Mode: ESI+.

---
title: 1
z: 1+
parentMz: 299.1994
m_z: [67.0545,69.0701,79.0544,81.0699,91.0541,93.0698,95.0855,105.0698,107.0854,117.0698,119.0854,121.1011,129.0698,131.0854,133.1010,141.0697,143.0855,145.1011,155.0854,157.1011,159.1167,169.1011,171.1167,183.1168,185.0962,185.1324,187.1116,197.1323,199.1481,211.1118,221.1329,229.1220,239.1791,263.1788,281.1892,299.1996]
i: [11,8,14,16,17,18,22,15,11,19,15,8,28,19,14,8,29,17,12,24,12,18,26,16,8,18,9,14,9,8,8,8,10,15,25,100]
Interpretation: Composition C20H27O2+; not identified further. Confidence 1.00. Retention 3.5 min.
Fragment ions: 299.1996 = C20H27O2+ (precursor); 281.1892 = C20H25O+; 263.1788 = C20H23+; 239.1791 = C18H23+; 229.1220 = C15H17O2+; 221.1329 = C17H17+; 211.1118 = C15H15O+; 199.1481 = C15H19+; 197.1323 = C15H17+; 187.1116 = C13H15O+; 185.1324 = C14H17+; 185.0962 = C13H13O+; 183.1168 = C14H15+; 171.1167 = C13H15+; 169.1011 = C13H13+; 159.1167 = C12H15+; 157.1011 = C12H13+; 155.0854 = C12H11+; 145.1011 = C11H13+; 143.0855 = C11H11+; 141.0697 = C11H9+; 133.1010 = C10H13+; 131.0854 = C10H11+; 129.0698 = C10H9+; 121.1011 = C9H13+; 119.0854 = C9H11+; 117.0698 = C9H9+; 107.0854 = C8H11+; 105.0698 = C8H9+; 95.0855 = C7H11+; 93.0698 = C7H9+; 91.0541 = C7H7+; 81.0699 = C6H9+; 79.0544 = C6H7+; 69.0701 = C5H9+; 67.0545 = C5H7+

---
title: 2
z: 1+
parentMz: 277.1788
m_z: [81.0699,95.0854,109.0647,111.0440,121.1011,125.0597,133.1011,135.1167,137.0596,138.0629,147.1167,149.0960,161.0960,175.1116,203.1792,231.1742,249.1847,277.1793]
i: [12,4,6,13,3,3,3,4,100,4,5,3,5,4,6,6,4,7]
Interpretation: Composition C17H25O3+; not identified further. Confidence 1.00. Retention 3.5 min.
Fragment ions: 277.1793 = C17H25O3+ (precursor); 231.1742 = C16H23O+; 203.1792 = C15H23+; 175.1116 = C12H15O+; 161.0960 = C11H13O+; 147.1167 = C11H15+; 137.0596 = C8H9O2+; 135.1167 = C10H15+; 111.0440 = C6H7O2+; 109.0647 = C7H9O+; 81.0699 = C6H9+

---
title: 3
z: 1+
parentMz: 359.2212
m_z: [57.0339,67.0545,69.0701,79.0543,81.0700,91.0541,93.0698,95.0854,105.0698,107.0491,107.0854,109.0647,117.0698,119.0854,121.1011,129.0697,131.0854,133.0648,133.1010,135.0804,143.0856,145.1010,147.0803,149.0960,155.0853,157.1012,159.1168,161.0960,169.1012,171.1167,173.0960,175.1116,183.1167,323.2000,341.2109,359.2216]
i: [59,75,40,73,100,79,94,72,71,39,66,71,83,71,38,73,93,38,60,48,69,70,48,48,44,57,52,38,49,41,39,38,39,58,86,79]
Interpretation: Composition C22H31O4+; not identified further. Confidence 1.00. Retention 3.5 min.
Fragment ions: 359.2216 = C22H31O4+ (precursor); 341.2109 = C22H29O3+; 323.2000 = C22H27O2+; 183.1167 = C14H15+; 175.1116 = C12H15O+; 173.0960 = C12H13O+; 171.1167 = C13H15+; 169.1012 = C13H13+; 161.0960 = C11H13O+; 159.1168 = C12H15+; 157.1012 = C12H13+; 155.0853 = C12H11+; 149.0960 = C10H13O+; 147.0803 = C10H11O+; 145.1010 = C11H13+; 143.0856 = C11H11+; 135.0804 = C9H11O+; 133.1010 = C10H13+; 133.0648 = C9H9O+; 131.0854 = C10H11+; 129.0697 = C10H9+; 121.1011 = C9H13+; 119.0854 = C9H11+; 117.0698 = C9H9+; 109.0647 = C7H9O+; 107.0854 = C8H11+; 107.0491 = C7H7O+; 105.0698 = C8H9+; 95.0854 = C7H11+; 93.0698 = C7H9+; 91.0541 = C7H7+; 81.0700 = C6H9+; 79.0543 = C6H7+; 69.0701 = C5H9+; 67.0545 = C5H7+; 57.0339 = C3H5O+

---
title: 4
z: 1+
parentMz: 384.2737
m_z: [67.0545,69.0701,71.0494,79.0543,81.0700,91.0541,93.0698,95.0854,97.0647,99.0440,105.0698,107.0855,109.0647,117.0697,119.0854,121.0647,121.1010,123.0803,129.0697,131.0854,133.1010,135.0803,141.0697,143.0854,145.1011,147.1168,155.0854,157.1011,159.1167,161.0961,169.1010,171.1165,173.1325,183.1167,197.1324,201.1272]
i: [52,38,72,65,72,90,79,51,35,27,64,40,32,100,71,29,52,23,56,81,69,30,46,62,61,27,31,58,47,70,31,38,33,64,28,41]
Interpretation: Likely formula C21H34O5 ([M+NH4]+, ion C21H38NO5+). Confidence 0.95. Retention 3.5 min.
Fragment ions: 201.1272 = C14H17O+; 197.1324 = C15H17+; 183.1167 = C14H15+; 173.1325 = C13H17+; 171.1165 = C13H15+; 169.1010 = C13H13+; 161.0961 = C11H13O+; 159.1167 = C12H15+; 157.1011 = C12H13+; 155.0854 = C12H11+; 147.1168 = C11H15+; 145.1011 = C11H13+; 143.0854 = C11H11+; 141.0697 = C11H9+; 135.0803 = C9H11O+; 133.1010 = C10H13+; 131.0854 = C10H11+; 129.0697 = C10H9+; 123.0803 = C8H11O+; 121.1010 = C9H13+; 121.0647 = C8H9O+; 119.0854 = C9H11+; 117.0697 = C9H9+; 109.0647 = C7H9O+; 107.0855 = C8H11+; 105.0698 = C8H9+; 99.0440 = C5H7O2+; 97.0647 = C6H9O+; 95.0854 = C7H11+; 93.0698 = C7H9+; 91.0541 = C7H7+; 81.0700 = C6H9+; 79.0543 = C6H7+; 71.0494 = C4H7O+; 69.0701 = C5H9+; 67.0545 = C5H7+

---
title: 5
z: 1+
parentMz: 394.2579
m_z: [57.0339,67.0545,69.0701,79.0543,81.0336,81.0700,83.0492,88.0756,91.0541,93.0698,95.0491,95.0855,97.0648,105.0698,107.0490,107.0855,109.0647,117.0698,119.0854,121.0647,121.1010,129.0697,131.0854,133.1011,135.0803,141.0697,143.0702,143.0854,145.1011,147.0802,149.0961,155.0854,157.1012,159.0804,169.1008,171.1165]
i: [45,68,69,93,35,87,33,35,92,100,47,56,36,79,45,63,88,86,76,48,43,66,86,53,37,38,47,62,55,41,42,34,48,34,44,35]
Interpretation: Composition C22H36NO5+; not identified further. Confidence 1.00. Retention 3.5 min.
Fragment ions: 171.1165 = C13H15+; 169.1008 = C13H13+; 159.0804 = C11H11O+; 157.1012 = C12H13+; 155.0854 = C12H11+; 149.0961 = C10H13O+; 147.0802 = C10H11O+; 145.1011 = C11H13+; 143.0854 = C11H11+; 143.0702 = C7H11O3+; 141.0697 = C11H9+; 135.0803 = C9H11O+; 133.1011 = C10H13+; 131.0854 = C10H11+; 129.0697 = C10H9+; 121.1010 = C9H13+; 121.0647 = C8H9O+; 119.0854 = C9H11+; 117.0698 = C9H9+; 109.0647 = C7H9O+; 107.0855 = C8H11+; 107.0490 = C7H7O+; 105.0698 = C8H9+; 97.0648 = C6H9O+; 95.0855 = C7H11+; 95.0491 = C6H7O+; 93.0698 = C7H9+; 91.0541 = C7H7+; 83.0492 = C5H7O+; 81.0700 = C6H9+; 81.0336 = C5H5O+; 79.0543 = C6H7+; 69.0701 = C5H9+; 67.0545 = C5H7+; 57.0339 = C3H5O+

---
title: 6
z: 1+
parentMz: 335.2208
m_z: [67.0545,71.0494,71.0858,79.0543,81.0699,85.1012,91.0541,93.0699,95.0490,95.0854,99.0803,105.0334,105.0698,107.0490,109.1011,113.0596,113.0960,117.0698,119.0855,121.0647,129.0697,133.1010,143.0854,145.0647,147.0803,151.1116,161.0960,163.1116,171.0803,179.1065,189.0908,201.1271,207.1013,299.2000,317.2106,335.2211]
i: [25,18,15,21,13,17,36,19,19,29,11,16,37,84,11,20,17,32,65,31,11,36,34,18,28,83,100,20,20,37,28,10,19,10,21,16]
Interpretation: Composition C20H31O4+; not identified further. Confidence 1.00. Retention 3.6 min.
Fragment ions: 335.2211 = C20H31O4+ (precursor); 317.2106 = C20H29O3+; 299.2000 = C20H27O2+; 207.1013 = C12H15O3+; 201.1271 = C14H17O+; 189.0908 = C12H13O2+; 179.1065 = C11H15O2+; 171.0803 = C12H11O+; 163.1116 = C11H15O+; 161.0960 = C11H13O+; 151.1116 = C10H15O+; 147.0803 = C10H11O+; 145.0647 = C10H9O+; 143.0854 = C11H11+; 133.1010 = C10H13+; 129.0697 = C10H9+; 121.0647 = C8H9O+; 119.0855 = C9H11+; 117.0698 = C9H9+; 113.0960 = C7H13O+; 113.0596 = C6H9O2+; 109.1011 = C8H13+; 107.0490 = C7H7O+; 105.0698 = C8H9+; 105.0334 = C7H5O+; 99.0803 = C6H11O+; 95.0854 = C7H11+; 95.0490 = C6H7O+; 93.0699 = C7H9+; 91.0541 = C7H7+; 85.1012 = C6H13+; 81.0699 = C6H9+; 79.0543 = C6H7+; 71.0858 = C5H11+; 71.0494 = C4H7O+; 67.0545 = C5H7+

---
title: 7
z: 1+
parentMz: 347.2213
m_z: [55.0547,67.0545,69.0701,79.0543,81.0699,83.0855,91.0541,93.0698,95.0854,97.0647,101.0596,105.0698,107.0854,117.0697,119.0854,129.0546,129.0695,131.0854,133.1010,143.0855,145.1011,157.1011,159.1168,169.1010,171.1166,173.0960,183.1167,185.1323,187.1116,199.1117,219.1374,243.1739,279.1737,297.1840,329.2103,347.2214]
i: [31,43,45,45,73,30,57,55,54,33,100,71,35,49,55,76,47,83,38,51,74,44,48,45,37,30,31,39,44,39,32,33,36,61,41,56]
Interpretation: Composition C21H31O4+; not identified further. Confidence 1.00. Retention 3.6 min.
Fragment ions: 347.2214 = C21H31O4+ (precursor); 329.2103 = C21H29O3+; 297.1840 = C20H25O2+; 279.1737 = C20H23O+; 243.1739 = C17H23O+; 219.1374 = C14H19O2+; 199.1117 = C14H15O+; 187.1116 = C13H15O+; 185.1323 = C14H17+; 183.1167 = C14H15+; 173.0960 = C12H13O+; 171.1166 = C13H15+; 169.1010 = C13H13+; 159.1168 = C12H15+; 157.1011 = C12H13+; 145.1011 = C11H13+; 143.0855 = C11H11+; 133.1010 = C10H13+; 131.0854 = C10H11+; 129.0695 = C10H9+; 129.0546 = C6H9O3+; 119.0854 = C9H11+; 117.0697 = C9H9+; 107.0854 = C8H11+; 105.0698 = C8H9+; 101.0596 = C5H9O2+; 97.0647 = C6H9O+; 95.0854 = C7H11+; 93.0698 = C7H9+; 91.0541 = C7H7+; 83.0855 = C6H11+; 81.0699 = C6H9+; 79.0543 = C6H7+; 69.0701 = C5H9+; 67.0545 = C5H7+; 55.0547 = C4H7+

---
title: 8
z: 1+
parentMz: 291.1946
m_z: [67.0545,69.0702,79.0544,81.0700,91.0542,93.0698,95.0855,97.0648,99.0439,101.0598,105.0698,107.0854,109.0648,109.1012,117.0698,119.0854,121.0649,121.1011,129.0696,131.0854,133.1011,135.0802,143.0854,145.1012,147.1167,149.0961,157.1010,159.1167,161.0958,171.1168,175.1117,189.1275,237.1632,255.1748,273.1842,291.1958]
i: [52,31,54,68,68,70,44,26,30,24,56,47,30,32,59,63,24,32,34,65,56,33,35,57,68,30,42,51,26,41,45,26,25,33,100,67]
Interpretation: Composition C18H27O3+; not identified further. Confidence 1.00. Retention 3.6 min.
Fragment ions: 291.1958 = C18H27O3+ (precursor); 273.1842 = C18H25O2+; 255.1748 = C18H23O+; 237.1632 = C18H21+; 189.1275 = C13H17O+; 175.1117 = C12H15O+; 171.1168 = C13H15+; 161.0958 = C11H13O+; 159.1167 = C12H15+; 157.1010 = C12H13+; 149.0961 = C10H13O+; 147.1167 = C11H15+; 145.1012 = C11H13+; 143.0854 = C11H11+; 135.0802 = C9H11O+; 133.1011 = C10H13+; 131.0854 = C10H11+; 129.0696 = C10H9+; 121.1011 = C9H13+; 121.0649 = C8H9O+; 119.0854 = C9H11+; 117.0698 = C9H9+; 109.1012 = C8H13+; 109.0648 = C7H9O+; 107.0854 = C8H11+; 105.0698 = C8H9+; 101.0598 = C5H9O2+; 99.0439 = C5H7O2+; 97.0648 = C6H9O+; 95.0855 = C7H11+; 93.0698 = C7H9+; 91.0542 = C7H7+; 81.0700 = C6H9+; 79.0544 = C6H7+; 69.0702 = C5H9+; 67.0545 = C5H7+

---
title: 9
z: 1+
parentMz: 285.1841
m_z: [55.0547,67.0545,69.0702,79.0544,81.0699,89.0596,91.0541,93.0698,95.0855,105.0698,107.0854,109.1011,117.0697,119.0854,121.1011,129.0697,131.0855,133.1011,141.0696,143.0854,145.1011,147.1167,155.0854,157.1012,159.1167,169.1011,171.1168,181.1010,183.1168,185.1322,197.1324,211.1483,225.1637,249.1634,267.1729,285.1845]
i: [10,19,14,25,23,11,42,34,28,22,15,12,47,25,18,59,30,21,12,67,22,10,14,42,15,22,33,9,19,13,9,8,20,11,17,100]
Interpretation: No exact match. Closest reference: FA 20:5;O ([M+H-H2O]+ 301.2162), shifted by -16.0313 (-CH4). (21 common, 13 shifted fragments) Ion formula C19H25O2+. The scaffold is a hypothesis. Retention 3.6 min.
Fragment ions: 285.1845 = C19H25O2+ (precursor); 267.1729 = C19H23O+; 249.1634 = C19H21+; 225.1637 = C17H21+; 185.1322 = C14H17+; 183.1168 = C14H15+; 181.1010 = C14H13+; 171.1168 = C13H15+; 169.1011 = C13H13+; 159.1167 = C12H15+; 157.1012 = C12H13+; 155.0854 = C12H11+; 147.1167 = C11H15+; 145.1011 = C11H13+; 143.0854 = C11H11+; 141.0696 = C11H9+; 133.1011 = C10H13+; 131.0855 = C10H11+; 129.0697 = C10H9+; 121.1011 = C9H13+; 119.0854 = C9H11+; 117.0697 = C9H9+; 109.1011 = C8H13+; 107.0854 = C8H11+; 105.0698 = C8H9+; 95.0855 = C7H11+; 93.0698 = C7H9+; 91.0541 = C7H7+; 81.0699 = C6H9+; 79.0544 = C6H7+; 69.0702 = C5H9+; 67.0545 = C5H7+; 55.0547 = C4H7+

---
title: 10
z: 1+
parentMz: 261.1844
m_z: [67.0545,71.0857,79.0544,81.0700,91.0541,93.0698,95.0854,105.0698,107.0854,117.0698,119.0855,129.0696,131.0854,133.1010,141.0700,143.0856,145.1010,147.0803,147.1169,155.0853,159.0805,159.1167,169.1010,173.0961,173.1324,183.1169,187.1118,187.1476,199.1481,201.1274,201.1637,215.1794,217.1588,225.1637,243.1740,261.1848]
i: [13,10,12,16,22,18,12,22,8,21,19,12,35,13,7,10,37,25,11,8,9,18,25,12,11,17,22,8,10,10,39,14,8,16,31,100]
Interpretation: Composition C17H25O2+; not identified further. Confidence 0.99. Retention 3.6 min.
Fragment ions: 261.1848 = C17H25O2+ (precursor); 243.1740 = C17H23O+; 225.1637 = C17H21+; 217.1588 = C15H21O+; 215.1794 = C16H23+; 201.1637 = C15H21+; 201.1274 = C14H17O+; 199.1481 = C15H19+; 187.1476 = C14H19+; 187.1118 = C13H15O+; 183.1169 = C14H15+; 173.1324 = C13H17+; 173.0961 = C12H13O+; 159.1167 = C12H15+; 159.0805 = C11H11O+; 147.1169 = C11H15+; 147.0803 = C10H11O+; 145.1010 = C11H13+; 143.0856 = C11H11+; 141.0700 = C11H9+; 133.1010 = C10H13+; 131.0854 = C10H11+; 129.0696 = C10H9+; 119.0855 = C9H11+; 117.0698 = C9H9+; 107.0854 = C8H11+; 105.0698 = C8H9+; 95.0854 = C7H11+; 93.0698 = C7H9+; 91.0541 = C7H7+; 81.0700 = C6H9+; 79.0544 = C6H7+; 71.0857 = C5H11+; 67.0545 = C5H7+

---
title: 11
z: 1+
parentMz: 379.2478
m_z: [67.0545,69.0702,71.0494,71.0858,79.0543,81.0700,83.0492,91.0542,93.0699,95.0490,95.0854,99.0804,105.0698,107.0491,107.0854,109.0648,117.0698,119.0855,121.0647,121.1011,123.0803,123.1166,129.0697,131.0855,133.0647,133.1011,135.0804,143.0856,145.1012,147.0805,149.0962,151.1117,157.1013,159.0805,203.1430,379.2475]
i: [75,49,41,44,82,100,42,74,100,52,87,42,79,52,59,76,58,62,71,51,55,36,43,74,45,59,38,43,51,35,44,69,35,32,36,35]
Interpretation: Likely formula C22H34O5 ([M+H]+, ion C22H35O5+). Confidence 0.82. Retention 3.6 min.
Fragment ions: 379.2475 = C22H35O5+ (precursor); 203.1430 = C14H19O+; 159.0805 = C11H11O+; 157.1013 = C12H13+; 151.1117 = C10H15O+; 149.0962 = C10H13O+; 147.0805 = C10H11O+; 145.1012 = C11H13+; 143.0856 = C11H11+; 135.0804 = C9H11O+; 133.1011 = C10H13+; 133.0647 = C9H9O+; 131.0855 = C10H11+; 129.0697 = C10H9+; 123.1166 = C9H15+; 123.0803 = C8H11O+; 121.1011 = C9H13+; 121.0647 = C8H9O+; 119.0855 = C9H11+; 117.0698 = C9H9+; 109.0648 = C7H9O+; 107.0854 = C8H11+; 107.0491 = C7H7O+; 105.0698 = C8H9+; 99.0804 = C6H11O+; 95.0854 = C7H11+; 95.0490 = C6H7O+; 93.0699 = C7H9+; 91.0542 = C7H7+; 83.0492 = C5H7O+; 81.0700 = C6H9+; 79.0543 = C6H7+; 71.0858 = C5H11+; 71.0494 = C4H7O+; 69.0702 = C5H9+; 67.0545 = C5H7+

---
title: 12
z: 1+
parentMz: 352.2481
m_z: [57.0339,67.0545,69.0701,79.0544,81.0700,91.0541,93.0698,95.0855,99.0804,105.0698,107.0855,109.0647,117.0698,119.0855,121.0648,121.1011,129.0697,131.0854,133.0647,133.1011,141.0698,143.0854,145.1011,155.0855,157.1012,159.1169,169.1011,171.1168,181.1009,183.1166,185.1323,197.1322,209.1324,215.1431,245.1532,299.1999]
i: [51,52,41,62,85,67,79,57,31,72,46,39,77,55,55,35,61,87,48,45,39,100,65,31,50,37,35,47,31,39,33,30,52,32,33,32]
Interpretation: Likely formula C20H30O4 ([M+NH4]+, ion C20H34NO4+). Confidence 0.89. Retention 3.6 min.
Fragment ions: 299.1999 = C20H27O2+; 185.1323 = C14H17+; 183.1166 = C14H15+; 181.1009 = C14H13+; 171.1168 = C13H15+; 169.1011 = C13H13+; 159.1169 = C12H15+; 157.1012 = C12H13+; 155.0855 = C12H11+; 145.1011 = C11H13+; 143.0854 = C11H11+; 141.0698 = C11H9+; 133.1011 = C10H13+; 133.0647 = C9H9O+; 131.0854 = C10H11+; 129.0697 = C10H9+; 121.1011 = C9H13+; 121.0648 = C8H9O+; 119.0855 = C9H11+; 117.0698 = C9H9+; 109.0647 = C7H9O+; 107.0855 = C8H11+; 105.0698 = C8H9+; 99.0804 = C6H11O+; 95.0855 = C7H11+; 93.0698 = C7H9+; 91.0541 = C7H7+; 81.0700 = C6H9+; 79.0544 = C6H7+; 69.0701 = C5H9+; 67.0545 = C5H7+; 57.0339 = C3H5O+

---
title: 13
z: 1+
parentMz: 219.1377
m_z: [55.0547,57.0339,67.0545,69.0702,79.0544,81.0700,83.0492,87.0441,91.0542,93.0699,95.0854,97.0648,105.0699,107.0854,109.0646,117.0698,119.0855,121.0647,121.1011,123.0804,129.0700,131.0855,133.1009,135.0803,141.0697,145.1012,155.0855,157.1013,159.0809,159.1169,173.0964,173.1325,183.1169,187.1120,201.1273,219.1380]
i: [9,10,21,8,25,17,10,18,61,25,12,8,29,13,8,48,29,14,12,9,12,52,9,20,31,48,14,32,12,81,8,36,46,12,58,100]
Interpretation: Composition C14H19O2+; not identified further. Confidence 1.00. Retention 3.7 min.
Fragment ions: 219.1380 = C14H19O2+ (precursor); 201.1273 = C14H17O+; 187.1120 = C13H15O+; 183.1169 = C14H15+; 173.1325 = C13H17+; 173.0964 = C12H13O+; 159.1169 = C12H15+; 159.0809 = C11H11O+; 157.1013 = C12H13+; 155.0855 = C12H11+; 145.1012 = C11H13+; 141.0697 = C11H9+; 135.0803 = C9H11O+; 133.1009 = C10H13+; 131.0855 = C10H11+; 129.0700 = C10H9+; 123.0804 = C8H11O+; 121.1011 = C9H13+; 121.0647 = C8H9O+; 119.0855 = C9H11+; 117.0698 = C9H9+; 109.0646 = C7H9O+; 107.0854 = C8H11+; 105.0699 = C8H9+; 97.0648 = C6H9O+; 95.0854 = C7H11+; 93.0699 = C7H9+; 91.0542 = C7H7+; 87.0441 = C4H7O2+; 83.0492 = C5H7O+; 81.0700 = C6H9+; 79.0544 = C6H7+; 69.0702 = C5H9+; 67.0545 = C5H7+; 57.0339 = C3H5O+; 55.0547 = C4H7+

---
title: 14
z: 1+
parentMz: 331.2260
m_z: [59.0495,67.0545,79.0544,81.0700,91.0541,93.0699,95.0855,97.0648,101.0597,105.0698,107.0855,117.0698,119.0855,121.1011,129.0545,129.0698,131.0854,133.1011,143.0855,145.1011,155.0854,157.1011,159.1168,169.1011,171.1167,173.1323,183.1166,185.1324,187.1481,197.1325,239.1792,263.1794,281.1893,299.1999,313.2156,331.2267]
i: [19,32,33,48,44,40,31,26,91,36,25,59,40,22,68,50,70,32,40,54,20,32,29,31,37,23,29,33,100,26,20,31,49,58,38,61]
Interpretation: Composition C21H31O3+; not identified further. Confidence 1.00. Retention 3.7 min.
Fragment ions: 331.2267 = C21H31O3+ (precursor); 313.2156 = C21H29O2+; 299.1999 = C20H27O2+; 281.1893 = C20H25O+; 263.1794 = C20H23+; 239.1792 = C18H23+; 197.1325 = C15H17+; 187.1481 = C14H19+; 185.1324 = C14H17+; 183.1166 = C14H15+; 173.1323 = C13H17+; 171.1167 = C13H15+; 169.1011 = C13H13+; 159.1168 = C12H15+; 157.1011 = C12H13+; 155.0854 = C12H11+; 145.1011 = C11H13+; 143.0855 = C11H11+; 133.1011 = C10H13+; 131.0854 = C10H11+; 129.0698 = C10H9+; 129.0545 = C6H9O3+; 121.1011 = C9H13+; 119.0855 = C9H11+; 117.0698 = C9H9+; 107.0855 = C8H11+; 105.0698 = C8H9+; 101.0597 = C5H9O2+; 97.0648 = C6H9O+; 95.0855 = C7H11+; 93.0699 = C7H9+; 91.0541 = C7H7+; 81.0700 = C6H9+; 79.0544 = C6H7+; 67.0545 = C5H7+; 59.0495 = C3H7O+

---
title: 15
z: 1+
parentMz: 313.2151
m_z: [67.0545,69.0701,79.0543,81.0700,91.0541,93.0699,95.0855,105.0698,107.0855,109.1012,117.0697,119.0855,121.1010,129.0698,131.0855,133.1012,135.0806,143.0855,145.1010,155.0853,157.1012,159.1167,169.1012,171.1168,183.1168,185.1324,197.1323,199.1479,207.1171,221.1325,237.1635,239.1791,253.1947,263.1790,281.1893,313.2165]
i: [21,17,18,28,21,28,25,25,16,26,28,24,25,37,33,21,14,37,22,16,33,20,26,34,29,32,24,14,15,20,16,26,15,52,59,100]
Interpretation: Composition C21H29O2+; not identified further. Confidence 1.00. Retention 3.7 min.
Fragment ions: 313.2165 = C21H29O2+ (precursor); 281.1893 = C20H25O+; 263.1790 = C20H23+; 253.1947 = C19H25+; 239.1791 = C18H23+; 237.1635 = C18H21+; 199.1479 = C15H19+; 197.1323 = C15H17+; 185.1324 = C14H17+; 183.1168 = C14H15+; 171.1168 = C13H15+; 169.1012 = C13H13+; 159.1167 = C12H15+; 157.1012 = C12H13+; 155.0853 = C12H11+; 145.1010 = C11H13+; 143.0855 = C11H11+; 135.0806 = C9H11O+; 133.1012 = C10H13+; 131.0855 = C10H11+; 129.0698 = C10H9+; 121.1010 = C9H13+; 119.0855 = C9H11+; 117.0697 = C9H9+; 109.1012 = C8H13+; 107.0855 = C8H11+; 105.0698 = C8H9+; 95.0855 = C7H11+; 93.0699 = C7H9+; 91.0541 = C7H7+; 81.0700 = C6H9+; 79.0543 = C6H7+; 69.0701 = C5H9+; 67.0545 = C5H7+

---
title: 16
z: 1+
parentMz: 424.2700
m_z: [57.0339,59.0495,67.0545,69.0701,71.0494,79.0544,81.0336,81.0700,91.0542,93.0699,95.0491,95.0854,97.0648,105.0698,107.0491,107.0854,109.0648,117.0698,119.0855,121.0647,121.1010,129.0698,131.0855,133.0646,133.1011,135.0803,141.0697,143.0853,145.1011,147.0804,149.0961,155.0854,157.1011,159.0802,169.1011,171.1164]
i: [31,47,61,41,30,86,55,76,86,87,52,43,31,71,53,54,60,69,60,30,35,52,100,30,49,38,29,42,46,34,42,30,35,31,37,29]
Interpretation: Likely formula C23H34O6 ([M+NH4]+, ion C23H38NO6+). Confidence 0.91. Retention 3.7 min.
Fragment ions: 171.1164 = C13H15+; 169.1011 = C13H13+; 159.0802 = C11H11O+; 157.1011 = C12H13+; 155.0854 = C12H11+; 149.0961 = C10H13O+; 147.0804 = C10H11O+; 145.1011 = C11H13+; 143.0853 = C11H11+; 141.0697 = C11H9+; 135.0803 = C9H11O+; 133.1011 = C10H13+; 133.0646 = C9H9O+; 131.0855 = C10H11+; 129.0698 = C10H9+; 121.1010 = C9H13+; 121.0647 = C8H9O+; 119.0855 = C9H11+; 117.0698 = C9H9+; 109.0648 = C7H9O+; 107.0854 = C8H11+; 107.0491 = C7H7O+; 105.0698 = C8H9+; 97.0648 = C6H9O+; 95.0854 = C7H11+; 95.0491 = C6H7O+; 93.0699 = C7H9+; 91.0542 = C7H7+; 81.0700 = C6H9+; 81.0336 = C5H5O+; 79.0544 = C6H7+; 71.0494 = C4H7O+; 69.0701 = C5H9+; 67.0545 = C5H7+; 59.0495 = C3H7O+; 57.0339 = C3H5O+

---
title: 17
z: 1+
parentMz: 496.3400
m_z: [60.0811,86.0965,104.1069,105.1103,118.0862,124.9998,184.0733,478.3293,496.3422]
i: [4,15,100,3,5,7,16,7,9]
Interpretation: C24H50NO7P, [M+H]+: LPC 16:0 or an isomer (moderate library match). Branching and the place of the chain on the backbone are not determined. Retention 3.7 min.
Fragment ions: 496.3422 = C24H51NO7P+ (precursor); 478.3293 = C24H49NO6P+; 184.0733 = C5H15NO4P+; 124.9998 = C2H6O4P+; 104.1069 = C5H14NO+; 86.0965 = C5H12N+; 60.0811 = C3H10N+

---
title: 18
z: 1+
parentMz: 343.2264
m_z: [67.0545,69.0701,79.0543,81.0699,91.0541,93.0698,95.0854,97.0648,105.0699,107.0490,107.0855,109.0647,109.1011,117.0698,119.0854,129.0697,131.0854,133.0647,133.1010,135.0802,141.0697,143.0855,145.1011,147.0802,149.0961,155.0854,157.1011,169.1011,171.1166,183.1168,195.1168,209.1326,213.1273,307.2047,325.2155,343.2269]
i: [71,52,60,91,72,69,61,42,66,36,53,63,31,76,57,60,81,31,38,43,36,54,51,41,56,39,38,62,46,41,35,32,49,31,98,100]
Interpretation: Composition C22H31O3+; not identified further. Confidence 1.00. Retention 3.7 min.
Fragment ions: 343.2269 = C22H31O3+ (precursor); 325.2155 = C22H29O2+; 307.2047 = C22H27O+; 213.1273 = C15H17O+; 209.1326 = C16H17+; 195.1168 = C15H15+; 183.1168 = C14H15+; 171.1166 = C13H15+; 169.1011 = C13H13+; 157.1011 = C12H13+; 155.0854 = C12H11+; 149.0961 = C10H13O+; 147.0802 = C10H11O+; 145.1011 = C11H13+; 143.0855 = C11H11+; 141.0697 = C11H9+; 135.0802 = C9H11O+; 133.1010 = C10H13+; 133.0647 = C9H9O+; 131.0854 = C10H11+; 129.0697 = C10H9+; 119.0854 = C9H11+; 117.0698 = C9H9+; 109.1011 = C8H13+; 109.0647 = C7H9O+; 107.0855 = C8H11+; 107.0490 = C7H7O+; 105.0699 = C8H9+; 97.0648 = C6H9O+; 95.0854 = C7H11+; 93.0698 = C7H9+; 91.0541 = C7H7+; 81.0699 = C6H9+; 79.0543 = C6H7+; 69.0701 = C5H9+; 67.0545 = C5H7+

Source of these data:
Source given for the study: environmental samples
Acquired on: Q Exactive
Preparation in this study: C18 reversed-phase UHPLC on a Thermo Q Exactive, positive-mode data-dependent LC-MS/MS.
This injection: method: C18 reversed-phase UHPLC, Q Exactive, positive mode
Study: EMP 500 Metabolomics
Keywords: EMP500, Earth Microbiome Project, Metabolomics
